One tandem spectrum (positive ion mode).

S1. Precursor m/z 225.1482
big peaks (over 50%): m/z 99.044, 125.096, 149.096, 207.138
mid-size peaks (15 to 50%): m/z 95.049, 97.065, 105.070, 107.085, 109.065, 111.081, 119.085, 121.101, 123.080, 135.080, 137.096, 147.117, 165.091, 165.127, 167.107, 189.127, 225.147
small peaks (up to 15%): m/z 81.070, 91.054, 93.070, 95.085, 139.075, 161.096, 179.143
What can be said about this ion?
Level 3: related to the [M+H-H2O]+ ion of 9-Epiblumenol B, CC1=CC(=O)CC(C)(C)C1(O)CCC(C)O, with +O (+15.9949 Da). Ion formula C13H21O3+. The link is tentative. RT = 165 s.
Peak formulas, by exact mass: m/z 81.070 C6H9+; m/z 91.054 C7H7+; m/z 93.070 C7H9+; m/z 95.049 C6H7O+; m/z 95.085 C7H11+; m/z 97.065 C6H9O+; m/z 99.044 C5H7O2+; m/z 105.070 C8H9+; m/z 107.085 C8H11+; m/z 109.065 C7H9O+; m/z 111.081 C7H11O+; m/z 119.085 C9H11+; m/z 137.096 C9H13O+ (loss of C4H8O2); m/z 139.075 C8H11O2+ (loss of C5H10O); m/z 147.117 C11H15+ (loss of C2H6O3); m/z 149.096 C10H13O+ (loss of C3H8O2); m/z 161.096 C11H13O+ (loss of C2H8O2); m/z 165.091 C10H13O2+ (loss of C3H8O); m/z 165.127 C11H17O+ (loss of C2H4O2); m/z 167.107 C10H15O2+ (loss of C3H6O); m/z 179.143 C12H19O+ (loss of CH2O2); m/z 189.127 C13H17O+ (loss of 2 H2O); m/z 207.138 C13H19O2+ (loss of H2O); m/z 225.147 C13H21O3+ (precursor)

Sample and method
Species named by the depositors: Homo sapiens
Acquired on: Q Exactive
Study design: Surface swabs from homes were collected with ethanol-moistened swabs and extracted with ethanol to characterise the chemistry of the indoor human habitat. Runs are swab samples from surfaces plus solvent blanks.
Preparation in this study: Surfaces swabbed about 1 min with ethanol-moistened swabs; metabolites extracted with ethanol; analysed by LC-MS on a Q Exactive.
Extract: ethanol
Material: surface swab
Setting: house
Title: Homechem LCMS data
